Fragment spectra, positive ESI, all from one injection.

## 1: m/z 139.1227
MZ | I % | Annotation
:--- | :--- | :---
57.0212 | 1 | 
68.9972 | 1 | 
70.0651 | 2 | C4H8N+ (C4H7N lost)
84.0807 | 1 | C5H10N+ (C3H5N lost)
94.0651 | 1 | C6H8N+ (C2H7N lost)
96.0807 | 3 | C6H10N+ (C2H5N lost)
97.0759 | 6 | C5H9N2+ (C3H6 lost)
98.0474 | 6 | 
98.0963 | 6 | C6H12N+ (C2H3N lost)
111.0076 | 1 | 
111.0916 | 6 | C6H11N2+ (C2H4 lost)
122.0963 | 2 | C8H12N+ (NH3 lost)
124.0994 | 1 | 
139.1229 | 100 | C8H15N2+ (precursor)
Call: The ion is C8H15N2+. Retention time: 66 s.

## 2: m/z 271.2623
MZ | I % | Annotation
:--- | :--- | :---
55.0545 | 21 | C4H7+
57.0701 | 100 | C4H9+
69.0699 | 43 | C5H9+
71.0855 | 63 | C5H11+
73.0648 | 12 | C4H9O+
81.0698 | 13 | C6H9+
83.0855 | 36 | C6H11+
85.1011 | 29 | C6H13+
89.0596 | 12 | 
95.0855 | 14 | C7H11+
97.1011 | 21 | C7H13+
103.0753 | 59 | C5H11O2+
117.0909 | 32 | C6H13O2+
271.2626 | 57 | C17H35O2+ (precursor)
Call: Likely formula C17H34O2 ([M+H]+, ion C17H35O2+). Likely class: Fatty Acyls. Retention time: 73 s.
Chance of each structure for C17H34O2 [M+H]+: Methyl hexadecanoate, CCCCCCCCCCCCCCCC(=O)OC (19%) | something else (81%)

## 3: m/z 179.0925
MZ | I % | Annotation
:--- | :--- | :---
56.0134 | 9 | C2H2NO+
68.0495 | 4 | 
95.0603 | 21 | C5H7N2+ (C3H4N2O lost)
96.0555 | 2 | 
97.0396 | 9 | C4H5N2O+ (C4H6N2 lost)
110.0711 | 2 | 
120.0556 | 4 | C6H6N3+ (C2H5NO lost)
137.0821 | 100 | C6H9N4+ (C2H2O lost)
161.0820 | 4 | 
179.0926 | 16 | C8H11N4O+ (precursor)
Call: The ion is C8H11N4O+. Retention time: 74 s.

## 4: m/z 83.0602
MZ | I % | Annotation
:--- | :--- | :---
54.0341 | 2 | 
55.0545 | 43 | 
56.0134 | 8 | 
56.0497 | 100 | C3H6N+ (HCN lost)
83.0603 | 97 | C4H7N2+ (precursor)
Call: Likely formula C4H6N2 ([M+H]+, ion C4H7N2+). Retention time: 90 s.
Chance of each structure for C4H6N2 [M+H]+: Fomepizole, Cc1cn[nH]c1 (19%) | 4-methylimidazole, Cc1cnc[nH]1 (5%) | N-methylpyrazole, Cn1cccn1 (4%) | 5-methyl-1H-pyrazole, Cc1ccn[nH]1 (3%) | 1-Methylimidazole, Cn1ccnc1 (3%) | something else (66%)

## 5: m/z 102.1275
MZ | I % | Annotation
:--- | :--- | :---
57.0701 | 6 | C4H9+ (C2H7N lost)
58.0653 | 4 | C3H8N+ (C3H8 lost)
60.0446 | 1 | 
72.0807 | 2 | C4H10N+ (C2H6 lost)
74.0964 | 11 | C4H12N+ (C2H4 lost)
102.1276 | 100 | C6H16N+ (precursor)
Call: Likely formula C6H15N ([M+H]+, ion C6H16N+). Likely class: Organonitrogen compounds. Retention time: 92 s.
Chance of each structure for C6H15N [M+H]+: Triethylamine, CCN(CC)CC (41%) | hexylamine, CCCCCCN (10%) | methanidyl(pentan-2-yl)azanium, [CH2-][NH2+]C(C)CCC (8%) | something else (41%)

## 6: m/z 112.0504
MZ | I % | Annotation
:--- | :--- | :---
53.9978 | 15 | C2NO+ (C2H6N2 lost)
56.0498 | 7 | C3H6N+ (CN2O lost)
60.0446 | 4 | 
70.0526 | 31 | 
70.0652 | 16 | 
71.0240 | 29 | C2H3N2O+ (C2H3N lost)
71.0366 | 33 | 
71.0604 | 7 | 
83.0604 | 2 | 
84.0807 | 4 | 
95.0239 | 20 | C4H3N2O+ (NH3 lost)
95.0604 | 2 | 
97.0759 | 5 | 
112.0505 | 100 | C4H6N3O+ (precursor)
Call: Best ion formula, uncertain: C4H6N3O+. Retention time: 123 s.

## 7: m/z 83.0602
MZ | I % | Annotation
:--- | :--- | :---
55.0545 | 21 | 
56.0134 | 4 | 
56.0498 | 100 | C3H6N+ (HCN lost)
83.0603 | 62 | C4H7N2+ (precursor)
Call: Likely formula C4H6N2 ([M+H]+, ion C4H7N2+). Retention time: 138 s.
Chance of each structure for C4H6N2 [M+H]+: Fomepizole, Cc1cn[nH]c1 (19%) | 4-methylimidazole, Cc1cnc[nH]1 (5%) | N-methylpyrazole, Cn1cccn1 (4%) | 5-methyl-1H-pyrazole, Cc1ccn[nH]1 (3%) | 1-Methylimidazole, Cn1ccnc1 (3%) | something else (66%)

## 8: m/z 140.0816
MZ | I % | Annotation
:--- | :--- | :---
57.0450 | 8 | C2H5N2+ (C4H5NO lost)
58.0290 | 100 | C2H4NO+ (C4H6N2 lost)
58.0654 | 2 | 
70.0651 | 2 | 
72.0807 | 3 | 
81.0209 | 4 | 
96.0807 | 2 | 
98.0712 | 70 | C4H8N3+ (C2H2O lost)
99.0552 | 44 | C4H7N2O+ (C2H3N lost)
99.0996 | 3 | 
112.0948 | 3 | 
122.0712 | 37 | C6H8N3+ (H2O lost)
140.0818 | 48 | C6H10N3O+ (precursor)
Call: The ion is C6H10N3O+. Retention time: 152 s.

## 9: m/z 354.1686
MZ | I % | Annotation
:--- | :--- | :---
147.0804 | 20 | C10H11O+
163.0389 | 100 | C9H7O3+
251.0698 | 73 | C16H11O3+
291.1008 | 2 | 
309.1116 | 6 | C19H17O4+ (C2H7N lost)
Call: Best ion formula, uncertain: C21H24NO4+. Retention time: 193 s.

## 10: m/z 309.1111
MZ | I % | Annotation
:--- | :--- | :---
147.0804 | 18 | C10H11O+
163.0388 | 88 | C9H7O3+
183.0803 | 2 | 
191.0336 | 3 | 
251.0698 | 100 | C16H11O3+ (C3H6O lost)
Call: Likely formula C19H16O4 ([M+H]+, ion C19H17O4+). Likely class: Coumarins and derivatives. Retention time: 195 s.

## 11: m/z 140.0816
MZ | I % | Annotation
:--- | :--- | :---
57.0450 | 7 | C2H5N2+ (C4H5NO lost)
58.0290 | 100 | C2H4NO+ (C4H6N2 lost)
58.0654 | 2 | 
72.0808 | 2 | 
81.0209 | 4 | 
98.0712 | 51 | C4H8N3+ (C2H2O lost)
99.0552 | 41 | C4H7N2O+ (C2H3N lost)
112.0949 | 2 | 
122.0712 | 24 | C6H8N3+ (H2O lost)
140.0818 | 38 | C6H10N3O+ (precursor)
Call: The ion is C6H10N3O+. Retention time: 200 s.

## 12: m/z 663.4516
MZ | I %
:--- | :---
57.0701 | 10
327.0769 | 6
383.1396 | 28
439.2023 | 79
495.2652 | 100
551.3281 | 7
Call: Unassigned. Retention time: 214 s.

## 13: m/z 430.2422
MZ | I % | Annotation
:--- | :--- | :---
81.0698 | 9 | C6H9+
84.0807 | 7 | C5H10N+
99.0439 | 3 | 
102.0912 | 8 | C5H12NO+
115.0389 | 12 | C5H7O3+
123.1167 | 31 | C9H15+
159.0651 | 26 | C7H11O4+
176.0916 | 4 | C7H14NO4+
216.1227 | 100 | C10H18NO4+
242.1382 | 5 | C12H20NO4+
Call: The ion is C21H36NO8+. Likely class: Carboxylic acids and derivatives. Retention time: 228 s.

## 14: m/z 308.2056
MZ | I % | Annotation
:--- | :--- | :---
97.0647 | 3 | 
99.0440 | 4 | C5H7O2+
101.0596 | 100 | C5H9O2+
115.0753 | 10 | C6H11O2+
159.0651 | 14 | C7H11O4+
Call: The ion is C14H30NO6+. Retention time: 232 s.

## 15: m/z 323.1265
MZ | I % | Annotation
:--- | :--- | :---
73.0647 | 7 | C4H9O+
191.0336 | 4 | C10H7O4+
251.0697 | 100 | C16H11O3+ (C4H8O lost)
291.1009 | 2 | C19H15O3+ (CH4O lost)
Call: Putatively Pyranocoumarin (C20H18O4, [M+H]+): COC1(C)CC(c2ccccc2)c2c(c3ccccc3oc2=O)O1. Retention time: 233 s.

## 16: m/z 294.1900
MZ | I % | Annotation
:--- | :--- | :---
57.0337 | 2 | 
59.0494 | 5 | C3H7O+
87.0440 | 72 | C4H7O2+
97.0647 | 4 | 
101.0596 | 100 | C5H9O2+
115.0753 | 14 | C6H11O2+
Call: The ion is C13H28NO6+. Retention time: 235 s.

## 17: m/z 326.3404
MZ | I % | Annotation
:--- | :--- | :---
56.0498 | 1 | C3H6N+
57.0701 | 2 | C4H9+
69.0699 | 1 | C5H9+
71.0855 | 2 | C5H11+
74.0600 | 11 | C3H8NO+
83.0854 | 1 | C6H11+
85.1011 | 1 | C6H13+
88.0756 | 1 | C4H10NO+
95.0855 | 1 | C7H11+
267.2677 | 1 | C18H35O+ (C3H9N lost)
284.3306 | 2 | C19H42N+ (C2H2O lost)
298.3097 | 4 | C19H40NO+ (C2H4 lost)
326.3409 | 100 | C21H44NO+ (precursor)
Call: Likely formula C21H43NO ([M+H]+, ion C21H44NO+). Retention time: 236 s.
Chance of each structure for C21H43NO [M+H]+: N-methyl-N-octadecylacetamide, CCCCCCCCCCCCCCCCCCN(C)C(C)=O (48%) | something else (52%)

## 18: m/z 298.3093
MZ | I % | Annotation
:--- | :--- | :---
57.0701 | 5 | C4H9+
58.0290 | 1 | C2H4NO+
69.0699 | 2 | C5H9+
71.0855 | 4 | C5H11+
74.0600 | 2 | C3H8NO+
83.0855 | 1 | C6H11+
85.1011 | 2 | C6H13+
88.0756 | 1 | C4H10NO+
95.0854 | 1 | C7H11+
97.1011 | 1 | C7H13+
102.0913 | 3 | C5H12NO+
116.1069 | 1 | C6H14NO+
270.2787 | 1 | C17H36NO+ (C2H4 lost)
298.3097 | 100 | C19H40NO+ (precursor)
Call: The ion is C19H40NO+. Likely class: Fatty Acyls. Retention time: 237 s.

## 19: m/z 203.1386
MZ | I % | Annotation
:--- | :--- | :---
56.0497 | 5 | C3H6N+
59.0494 | 2 | 
74.0600 | 100 | C3H8NO+
87.0440 | 3 | 
100.0756 | 2 | 
112.0756 | 9 | C6H10NO+ (C3H9NO2 lost)
113.0834 | 3 | 
123.1167 | 9 | 
140.1069 | 10 | C8H14NO+ (CH5NO2 lost)
142.1227 | 2 | 
155.1303 | 7 | 
170.1174 | 2 | 
203.1388 | 83 | C9H19N2O3+ (precursor)
Call: Best ion formula, uncertain: C9H19N2O3+. Retention time: 242 s.

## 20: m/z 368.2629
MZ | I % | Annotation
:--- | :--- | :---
59.0494 | 17 | C3H7O+
101.0596 | 100 | C5H9O2+
117.0909 | 2 | 
Call: Likely formula C17H34O7 ([M+NH4]+, ion C17H38NO7+). Retention time: 242 s.
Chance of each structure for C17H34O7 [M+NH4]+: CC(=O)OCC(C)OCC(C)OCC(C)OCC(C)OCC(C)O (in silico) (8%) | CC(=O)OCCCOCCCOCCCOCCCOCCCO (in silico) (5%) | CC(=O)OC(C)COC(C)COC(C)COC(C)COC(C)CO (in silico) (3%) | something else (84%)

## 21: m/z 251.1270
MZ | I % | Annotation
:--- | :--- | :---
57.0337 | 3 | C3H5O+
59.0494 | 12 | C3H7O+
83.0491 | 2 | C5H7O+
100.1120 | 2 | 
107.0854 | 3 | 
133.0647 | 100 | C9H9O+
149.0596 | 2 | C9H9O2+
Call: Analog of Ethylene glycol diglycidyl ether (C(COCC1CO1)OCC1CO1); mass difference +76.0313, +C6H4. So [M+H]+ of C14H18O4. The link is tentative. Retention time: 243 s.

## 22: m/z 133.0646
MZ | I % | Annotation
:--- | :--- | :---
62.9292 | 1 | 
79.0542 | 8 | C6H7+ (C3H2O lost)
88.0214 | 2 | 
91.0541 | 1 | 
95.0490 | 1 | 
103.0542 | 4 | C8H7+ (CH2O lost)
105.0445 | 1 | 
105.0698 | 49 | C8H9+ (CO lost)
123.0804 | 11 | 
133.0647 | 100 | C9H9O+ (precursor)
Call: The ion is C9H9O+. Likely class: Benzene and substituted derivatives. Retention time: 243 s.

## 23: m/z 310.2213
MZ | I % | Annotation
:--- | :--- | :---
59.0494 | 17 | C3H7O+
101.0596 | 100 | C5H9O2+
Call: The ion is C14H32NO6+. Retention time: 244 s.

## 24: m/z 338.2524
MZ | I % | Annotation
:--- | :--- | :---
57.0337 | 2 | 
59.0494 | 29 | C3H7O+
87.0439 | 9 | C4H7O2+
88.0473 | 3 | 
101.0596 | 100 | C5H9O2+
117.0910 | 4 | 
129.0910 | 2 | 
133.0646 | 3 | 
Call: The ion is C16H36NO6+. Retention time: 244 s.

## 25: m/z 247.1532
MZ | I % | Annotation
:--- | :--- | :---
55.0181 | 53 | C3H3O+
59.0494 | 65 | C3H7O+
69.0699 | 12 | C5H9+
73.0284 | 11 | C3H5O2+
85.0396 | 19 | 
95.0854 | 9 | C7H11+
107.0855 | 9 | C8H11+
113.0596 | 100 | C6H9O2+
121.1012 | 11 | C9H13+
135.0803 | 13 | C9H11O+
135.1167 | 11 | C10H15+
149.0596 | 55 | C9H9O2+ (C3H14O3 lost)
177.0904 | 10 | C11H13O2+ (CH10O3 lost)
229.1584 | 10 | 
Call: Likely formula C12H22O5 ([M+H]+, ion C12H23O5+). Retention time: 245 s.

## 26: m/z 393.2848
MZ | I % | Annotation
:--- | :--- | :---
293.1853 | 3 | 
302.1858 | 4 | 
376.2585 | 100 | C21H34N3O3+ (NH3 lost)
Call: Best ion formula, uncertain: C21H37N4O3+. Retention time: 246 s.
Chance of each structure for C21H33N3O3 [M+NH4]+: CC(C)(C)C(=O)Nc1cc(NC(=O)C(C)(C)C)cc(NC(=O)C(C)(C)C)c1 (50%) | something else (50%)

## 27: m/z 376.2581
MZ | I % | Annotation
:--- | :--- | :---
57.0701 | 9 | C4H9+
209.1282 | 7 | C11H17N2O2+
210.1122 | 1 | C11H16NO3+
218.1284 | 1 | C12H16N3O+
219.1126 | 1 | 
274.1906 | 1 | 
275.1747 | 3 | C16H23N2O2+
292.2012 | 11 | C16H26N3O2+ (C5H8O lost)
293.1852 | 14 | C16H25N2O3+ (C5H9N lost)
302.1854 | 23 | C17H24N3O2+ (C4H10O lost)
358.2478 | 3 | C21H32N3O2+ (H2O lost)
376.2584 | 100 | C21H34N3O3+ (precursor)
Call: The ion is C21H34N3O3+. Likely class: Benzene and substituted derivatives. Retention time: 247 s.

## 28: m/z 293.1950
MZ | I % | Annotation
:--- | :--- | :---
59.0494 | 25 | C3H7O+
101.0596 | 100 | C5H9O2+
Call: Likely formula C14H28O6 ([M+H]+, ion C14H29O6+). Retention time: 248 s.

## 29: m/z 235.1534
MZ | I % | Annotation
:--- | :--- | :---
59.0494 | 18 | C3H7O+
101.0597 | 100 | C5H9O2+
Call: Likely formula C11H22O5 ([M+H]+, ion C11H23O5+). Retention time: 249 s.

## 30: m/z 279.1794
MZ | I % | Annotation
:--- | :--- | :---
57.0338 | 2 | 
59.0494 | 27 | C3H7O+
87.0440 | 100 | C4H7O2+
101.0596 | 69 | C5H9O2+
103.0752 | 2 | 
Call: Likely formula C13H26O6 ([M+H]+, ion C13H27O6+). Retention time: 251 s.

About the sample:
Species: Mus musculus
Mass spectrometer: Thermo Exactive Plus Orbitrap
Material: bone marrow-derived macrophages
Genotype: wild type
Treatment: cystine starvation
Method: HILIC, positive mode
Time: 9 h
Run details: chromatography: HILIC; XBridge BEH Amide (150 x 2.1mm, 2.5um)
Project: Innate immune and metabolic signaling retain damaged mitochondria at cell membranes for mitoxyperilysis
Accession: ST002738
